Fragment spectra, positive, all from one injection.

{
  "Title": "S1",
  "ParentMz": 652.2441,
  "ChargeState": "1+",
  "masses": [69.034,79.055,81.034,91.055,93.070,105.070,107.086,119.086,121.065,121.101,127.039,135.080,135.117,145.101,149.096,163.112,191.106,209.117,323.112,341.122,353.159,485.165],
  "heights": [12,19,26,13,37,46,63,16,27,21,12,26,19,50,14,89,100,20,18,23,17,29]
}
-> Ion C27H42NO17+; neutral C27H38O17, RDBE 9; structure open. Energy setting: 27.5.
Peak assignments: 485.165: C22H29O12+; 353.159: C18H25O7+; 341.122: C16H21O8+; 323.112: C16H19O7+; 209.117: C12H17O3+; 191.106: C12H15O2+; 163.112: C11H15O+; 149.096: C10H13O+; 145.101: C11H13+; 135.117: C10H15+; 135.080: C9H11O+; 127.039: C6H7O3+; 121.101: C9H13+; 121.065: C8H9O+; 119.086: C9H11+; 107.086: C8H11+; 105.070: C8H9+; 93.070: C7H9+; 91.055: C7H7+; 81.034: C5H5O+; 79.055: C6H7+; 69.034: C4H5O+

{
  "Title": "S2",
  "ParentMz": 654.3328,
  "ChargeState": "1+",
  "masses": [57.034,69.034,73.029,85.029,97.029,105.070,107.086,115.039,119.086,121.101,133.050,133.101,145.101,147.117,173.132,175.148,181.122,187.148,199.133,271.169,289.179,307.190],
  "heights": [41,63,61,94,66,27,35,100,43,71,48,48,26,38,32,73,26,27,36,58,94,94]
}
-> Ion C29H52NO15+, likely [M+NH4]+ of C29H48O15; structure open. Energy setting: 27.5.
Peak assignments: 307.190: C18H27O4+; 289.179: C18H25O3+; 271.169: C18H23O2+; 199.133: C11H19O3+; 187.148: C14H19+; 181.122: C11H17O2+; 175.148: C13H19+; 173.132: C13H17+; 147.117: C11H15+; 145.101: C11H13+; 133.101: C10H13+; 133.050: C5H9O4+; 121.101: C9H13+; 119.086: C9H11+; 115.039: C5H7O3+; 107.086: C8H11+; 105.070: C8H9+; 97.029: C5H5O2+; 85.029: C4H5O2+; 73.029: C3H5O2+; 69.034: C4H5O+; 57.034: C3H5O+

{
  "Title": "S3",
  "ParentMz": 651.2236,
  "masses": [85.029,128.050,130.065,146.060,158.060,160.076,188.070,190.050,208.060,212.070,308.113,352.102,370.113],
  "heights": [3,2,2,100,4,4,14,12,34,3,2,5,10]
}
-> Not annotated. Energy setting: 27.5.

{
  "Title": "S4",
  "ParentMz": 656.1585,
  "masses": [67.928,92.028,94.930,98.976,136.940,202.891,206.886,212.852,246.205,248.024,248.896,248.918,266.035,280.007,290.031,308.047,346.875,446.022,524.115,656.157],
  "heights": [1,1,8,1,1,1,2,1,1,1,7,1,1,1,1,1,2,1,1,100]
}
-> No annotation. Energy setting: 27.5.

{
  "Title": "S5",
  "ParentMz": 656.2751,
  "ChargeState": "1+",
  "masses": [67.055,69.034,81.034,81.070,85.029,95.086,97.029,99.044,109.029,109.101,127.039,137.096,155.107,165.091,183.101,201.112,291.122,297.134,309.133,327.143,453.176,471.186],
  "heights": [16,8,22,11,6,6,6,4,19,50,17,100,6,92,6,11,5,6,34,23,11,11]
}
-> Ion C27H46NO17+, likely [M+NH4]+ of C27H42O17; structure open. Energy setting: 27.5.
Peak assignments: 327.143: C16H23O7+; 309.133: C16H21O6+; 297.134: C15H21O6+; 291.122: C16H19O5+; 201.112: C10H17O4+; 183.101: C10H15O3+; 165.091: C10H13O2+; 155.107: C9H15O2+; 137.096: C9H13O+; 127.039: C6H7O3+; 109.101: C8H13+; 109.029: C6H5O2+; 99.044: C5H7O2+; 97.029: C5H5O2+; 95.086: C7H11+; 85.029: C4H5O2+; 81.070: C6H9+; 81.034: C5H5O+; 69.034: C4H5O+; 67.055: C5H7+

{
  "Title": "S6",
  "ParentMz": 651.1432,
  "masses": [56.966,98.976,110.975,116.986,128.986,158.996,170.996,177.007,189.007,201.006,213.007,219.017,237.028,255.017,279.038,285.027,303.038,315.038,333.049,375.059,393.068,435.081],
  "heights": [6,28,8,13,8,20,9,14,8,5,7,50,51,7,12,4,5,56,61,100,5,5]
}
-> No annotation. Energy setting: 27.5.

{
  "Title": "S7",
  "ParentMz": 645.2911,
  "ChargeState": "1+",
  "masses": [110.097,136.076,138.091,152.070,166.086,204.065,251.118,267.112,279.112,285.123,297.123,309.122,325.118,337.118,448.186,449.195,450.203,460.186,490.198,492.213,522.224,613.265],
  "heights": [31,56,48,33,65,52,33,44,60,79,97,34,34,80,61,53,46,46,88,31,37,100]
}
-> Ion C35H41N4O8+, likely [M+H]+ of C35H40N4O8; structure open. Likely class: Tetrapyrroles and derivatives. Energy setting: 27.5.
Chance of each structure for C35H40N4O8 [M+H]+: 0.43 C=CC1=C(C)C(Cc2[nH]c(C3c4[nH]c(Cc5[nH]c(C=O)c(C)c5CCO)c(C)c4C(=O)C3C(=O)OC)c(CCC(=O)O)c2C)NC1=O; 0.57 other
Peak assignments: 613.265: C34H37N4O7+ (CH4O lost); 522.224: C28H32N3O7+; 492.213: C27H30N3O6+; 490.198: C27H28N3O6+; 460.186: C26H26N3O5+; 450.203: C25H28N3O5+; 448.186: C25H26N3O5+; 337.118: C19H17N2O4+; 325.118: C18H17N2O4+; 309.122: C18H17N2O3+; 297.123: C17H17N2O3+; 285.123: C16H17N2O3+; 279.112: C17H15N2O2+; 267.112: C16H15N2O2+; 251.118: C16H15N2O+; 204.065: C11H10NO3+; 166.086: C9H12NO2+; 152.070: C8H10NO2+; 138.091: C8H12NO+; 136.076: C8H10NO+; 110.097: C7H12N+

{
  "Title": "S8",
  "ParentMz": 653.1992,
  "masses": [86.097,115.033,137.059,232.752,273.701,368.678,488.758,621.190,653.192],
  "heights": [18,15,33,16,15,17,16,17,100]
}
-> No confident match or formula. Energy setting: 27.5.

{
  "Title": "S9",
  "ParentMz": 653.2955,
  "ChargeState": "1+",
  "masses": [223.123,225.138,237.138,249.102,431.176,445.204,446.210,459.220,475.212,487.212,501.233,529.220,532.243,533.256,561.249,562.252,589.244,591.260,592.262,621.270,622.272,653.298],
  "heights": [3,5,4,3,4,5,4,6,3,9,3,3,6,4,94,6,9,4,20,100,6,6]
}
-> Ion C37H41N4O7+, likely [M+H]+ of C37H40N4O7; structure open. Likely class: Tetrapyrroles and derivatives. Energy setting: 27.5.
Chance of each structure for C37H40N4O7 [M+H]+: 0.14 C=Cc1c2[nH]c(c1C)C=C1N=C(C(=C(O)C(=O)OC)C3=NC(=CC4=NC(=C2)C(C)=C4CC)C(C)=C3C(=O)OC)C(CCC(=O)OC)C1C; 0.08 C=Cc1c(C)c2cc3nc(c4c5nc(cc6[nH]c(cc1[nH]2)c(C)c6CC)C(C)=C5C(=O)OC4(OC)C(=O)OC)C(CCC(=O)OC)C3C; 0.78 other
Peak assignments: 653.298: precursor; 621.270: C36H37N4O6+ (CH4O lost); 589.244: C35H33N4O5+ (C2H8O2 lost); 561.249: C34H33N4O4+ (C3H8O3 lost); 532.243: C30H34N3O6+; 459.220: C30H27N4O+; 431.176: C29H23N2O2+; 225.138: C15H17N2+

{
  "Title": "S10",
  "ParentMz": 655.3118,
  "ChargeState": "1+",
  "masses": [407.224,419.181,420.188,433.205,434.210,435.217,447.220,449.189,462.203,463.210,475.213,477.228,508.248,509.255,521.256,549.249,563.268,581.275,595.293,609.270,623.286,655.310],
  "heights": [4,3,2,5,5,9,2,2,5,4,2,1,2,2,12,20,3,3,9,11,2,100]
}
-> Ion C37H43N4O7+, likely [M+H]+ of C37H42N4O7; structure open. Energy setting: 27.5.
Peak assignments: 655.310: precursor; 623.286: C36H39N4O6+ (CH4O lost); 609.270: C35H37N4O6+ (C2H6O lost); 595.293: C35H39N4O5+ (C2H4O2 lost); 581.275: C34H37N4O5+ (C3H6O2 lost); 563.268: C34H35N4O4+ (C3H8O3 lost); 549.249: C33H33N4O4+; 509.255: C31H33N4O3+; 508.248: C33H34NO4+; 462.203: C26H28N3O5+; 449.189: C34H25O+; 433.205: C30H27NO2+•; 419.181: C21H27N2O7+

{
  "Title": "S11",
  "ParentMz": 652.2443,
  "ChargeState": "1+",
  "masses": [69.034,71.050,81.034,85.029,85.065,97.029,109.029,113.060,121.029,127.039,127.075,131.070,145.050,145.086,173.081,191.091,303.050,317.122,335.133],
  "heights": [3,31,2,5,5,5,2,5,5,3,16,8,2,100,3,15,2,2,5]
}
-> Best ion formula, uncertain: C27H42NO17+. Energy setting: 27.5.
Peak assignments: 335.133: C14H23O9+; 191.091: C8H15O5+; 145.086: C7H13O3+; 131.070: C6H11O3+; 127.075: C7H11O2+; 121.029: C7H5O2+; 113.060: C6H9O2+; 97.029: C5H5O2+; 85.065: C5H9O+; 85.029: C4H5O2+; 71.050: C4H7O+

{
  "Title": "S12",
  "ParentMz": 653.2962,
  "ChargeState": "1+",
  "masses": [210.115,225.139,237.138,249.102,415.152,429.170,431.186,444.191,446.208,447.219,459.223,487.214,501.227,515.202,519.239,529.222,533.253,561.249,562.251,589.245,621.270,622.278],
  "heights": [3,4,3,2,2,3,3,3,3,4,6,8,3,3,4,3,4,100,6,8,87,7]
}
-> Ion C37H41N4O7+, likely [M+H]+ of C37H40N4O7; structure open. Likely class: Tetrapyrroles and derivatives. Energy setting: 27.5.
Chance of each structure for C37H40N4O7 [M+H]+: 0.14 C=Cc1c2[nH]c(c1C)C=C1N=C(C(=C(O)C(=O)OC)C3=NC(=CC4=NC(=C2)C(C)=C4CC)C(C)=C3C(=O)OC)C(CCC(=O)OC)C1C; 0.08 C=Cc1c(C)c2cc3nc(c4c5nc(cc6[nH]c(cc1[nH]2)c(C)c6CC)C(C)=C5C(=O)OC4(OC)C(=O)OC)C(CCC(=O)OC)C3C; 0.78 other
Peak assignments: 621.270: C36H37N4O6+ (CH4O lost); 589.245: C35H33N4O5+ (C2H8O2 lost); 561.249: C34H33N4O4+ (C3H8O3 lost); 459.223: C23H31N4O6+

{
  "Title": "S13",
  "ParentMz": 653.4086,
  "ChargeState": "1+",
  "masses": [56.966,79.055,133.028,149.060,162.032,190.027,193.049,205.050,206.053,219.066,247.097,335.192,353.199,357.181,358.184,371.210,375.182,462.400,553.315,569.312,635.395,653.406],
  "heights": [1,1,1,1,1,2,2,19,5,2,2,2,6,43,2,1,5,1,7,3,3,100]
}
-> Formula C31H54FN8O4P ([M+H]+), rings plus double bonds: 9. No structure assigned. Energy setting: 27.5.
Peak assignments: 653.406: precursor; 635.395: C31H53FN8O3P+ (H2O lost); 569.312: C25H43FN8O4P+ (C6H12 lost); 553.315: C25H43FN8O3P+

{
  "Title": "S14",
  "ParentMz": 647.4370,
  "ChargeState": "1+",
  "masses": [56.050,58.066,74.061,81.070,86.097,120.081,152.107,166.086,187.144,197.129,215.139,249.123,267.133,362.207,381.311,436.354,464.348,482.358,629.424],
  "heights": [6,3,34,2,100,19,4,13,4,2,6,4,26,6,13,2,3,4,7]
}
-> Ion C35H59N4O7+, likely [M+H]+ of C35H58N4O7; structure open. Energy setting: 27.5.
Peak assignments: 482.358: C26H48N3O5+; 381.311: C22H41N2O3+; 362.207: C19H28N3O4+; 267.133: C13H19N2O4+; 249.123: C13H17N2O3+; 215.139: C10H19N2O3+; 187.144: C9H19N2O2+; 166.086: C9H12NO2+; 152.107: C9H14NO+; 120.081: C8H10N+; 86.097: C5H12N+; 74.061: C3H8NO+; 56.050: C3H6N+

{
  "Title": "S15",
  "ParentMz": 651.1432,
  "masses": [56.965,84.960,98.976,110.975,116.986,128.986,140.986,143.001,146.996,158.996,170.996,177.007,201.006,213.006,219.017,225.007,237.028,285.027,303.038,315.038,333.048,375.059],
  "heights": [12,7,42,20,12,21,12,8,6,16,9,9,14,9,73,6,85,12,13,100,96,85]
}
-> Unknown. Energy setting: 27.5.

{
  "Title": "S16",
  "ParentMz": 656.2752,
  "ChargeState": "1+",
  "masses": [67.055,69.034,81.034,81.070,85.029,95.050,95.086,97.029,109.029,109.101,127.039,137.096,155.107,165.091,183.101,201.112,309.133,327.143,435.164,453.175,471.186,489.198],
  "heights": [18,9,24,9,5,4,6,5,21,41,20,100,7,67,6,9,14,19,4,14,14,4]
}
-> Ion C27H46NO17+, likely [M+NH4]+ of C27H42O17; structure open. Energy setting: 27.5.
Peak assignments: 489.198: C22H33O12+; 327.143: C16H23O7+; 309.133: C16H21O6+; 201.112: C10H17O4+; 183.101: C10H15O3+; 165.091: C10H13O2+; 155.107: C9H15O2+; 137.096: C9H13O+; 127.039: C6H7O3+; 109.101: C8H13+; 109.029: C6H5O2+; 97.029: C5H5O2+; 95.086: C7H11+; 85.029: C4H5O2+; 81.070: C6H9+; 81.034: C5H5O+; 69.034: C4H5O+; 67.055: C5H7+

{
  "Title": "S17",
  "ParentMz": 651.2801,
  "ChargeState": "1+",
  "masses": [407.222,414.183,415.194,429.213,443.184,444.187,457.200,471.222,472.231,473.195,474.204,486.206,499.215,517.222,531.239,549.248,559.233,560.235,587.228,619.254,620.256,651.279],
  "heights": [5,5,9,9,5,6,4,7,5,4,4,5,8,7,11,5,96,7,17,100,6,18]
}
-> Ion C37H39N4O7+, likely [M+H]+ of C37H38N4O7; structure open. Likely class: Tetrapyrroles and derivatives. Energy setting: 27.5.
Chance of each structure for C37H38N4O7 [M+H]+: 0.13 Petasiphyll A, C=Cc1c(C)c2cc3nc(c4c5[nH]c(cc6nc(cc1[nH]2)C(C=O)=C6CC)c(C)c5C(=O)C4(OC)C(=O)OC)C(CCC(=O)OC)C3C; 0.05 C=Cc1c(C)c2cc3nc(c(C(=O)C(=O)OC)c4nc(cc5[nH]c(cc1[nH]2)c(C)c5CC)C(C)=C4C(=O)OC)C(CCC(=O)OC)=C3C (in silico); 0.82 other
Peak assignments: 651.279: precursor; 619.254: C36H35N4O6+ (CH4O lost); 587.228: C35H31N4O5+ (C2H8O2 lost); 559.233: C34H31N4O4+ (C3H8O3 lost); 499.215: C32H27N4O2+; 473.195: C29H29O6+; 471.222: C24H31N4O6+; 429.213: C22H29N4O5+; 414.183: C25H24N3O3+

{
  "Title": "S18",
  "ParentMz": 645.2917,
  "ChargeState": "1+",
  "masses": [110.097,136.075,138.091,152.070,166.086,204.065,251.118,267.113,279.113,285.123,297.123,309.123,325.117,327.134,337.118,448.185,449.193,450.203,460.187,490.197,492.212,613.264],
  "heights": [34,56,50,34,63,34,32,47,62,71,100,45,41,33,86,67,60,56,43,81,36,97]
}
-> Ion C35H41N4O8+, likely [M+H]+ of C35H40N4O8; structure open. Energy setting: 27.5.
Chance of each structure for C35H40N4O8 [M+H]+: 0.43 C=CC1=C(C)C(Cc2[nH]c(C3c4[nH]c(Cc5[nH]c(C=O)c(C)c5CCO)c(C)c4C(=O)C3C(=O)OC)c(CCC(=O)O)c2C)NC1=O; 0.57 other
Peak assignments: 613.264: C34H37N4O7+ (CH4O lost); 492.212: C27H30N3O6+; 490.197: C27H28N3O6+; 460.187: C26H26N3O5+; 450.203: C25H28N3O5+; 449.193: C22H29N2O8+; 337.118: C19H17N2O4+; 327.134: C18H19N2O4+; 325.117: C18H17N2O4+; 309.123: C18H17N2O3+; 297.123: C17H17N2O3+; 285.123: C16H17N2O3+; 279.113: C17H15N2O2+; 267.113: C16H15N2O2+; 251.118: C16H15N2O+; 204.065: C11H10NO3+; 166.086: C9H12NO2+; 152.070: C8H10NO2+; 138.091: C8H12NO+; 136.075: C8H10NO+; 110.097: C7H12N+

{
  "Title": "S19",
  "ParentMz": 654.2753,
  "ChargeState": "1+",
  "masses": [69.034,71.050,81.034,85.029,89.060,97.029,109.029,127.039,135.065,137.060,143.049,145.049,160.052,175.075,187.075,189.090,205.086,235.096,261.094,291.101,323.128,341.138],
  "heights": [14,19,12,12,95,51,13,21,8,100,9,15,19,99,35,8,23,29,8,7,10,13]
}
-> Ion C31H44NO14+, likely [M+NH4]+ of C31H40O14; structure open. Likely class: Lignan glycosides. Energy setting: 27.5.
Peak assignments: 341.138: C20H21O5+; 323.128: C20H19O4+; 291.101: C19H15O3+; 235.096: C13H15O4+; 205.086: C12H13O3+; 189.090: C12H13O2+; 187.075: C12H11O2+; 175.075: C11H11O2+; 160.052: C10H8O2+•; 145.049: C6H9O4+; 143.049: C10H7O+; 137.060: C8H9O2+; 135.065: C5H11O4+; 127.039: C6H7O3+; 109.029: C6H5O2+; 97.029: C5H5O2+; 89.060: C4H9O2+; 85.029: C4H5O2+; 81.034: C5H5O+; 71.050: C4H7O+; 69.034: C4H5O+

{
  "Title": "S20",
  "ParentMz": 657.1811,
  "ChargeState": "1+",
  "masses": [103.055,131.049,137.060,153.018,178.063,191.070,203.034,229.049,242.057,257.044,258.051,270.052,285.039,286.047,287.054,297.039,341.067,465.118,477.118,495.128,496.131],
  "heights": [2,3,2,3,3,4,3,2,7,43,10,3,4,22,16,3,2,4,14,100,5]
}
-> Ion C32H33O15+, likely [M+H]+ of C32H32O15; structure open. Energy setting: 27.5.
Peak assignments: 495.128: C26H23O10+; 477.118: C26H21O9+; 287.054: C15H11O6+; 286.047: C15H10O6+•; 257.044: C14H9O5+

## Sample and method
Source given for the study: Clematis chinensis
Instrument: Q Exactive
Title: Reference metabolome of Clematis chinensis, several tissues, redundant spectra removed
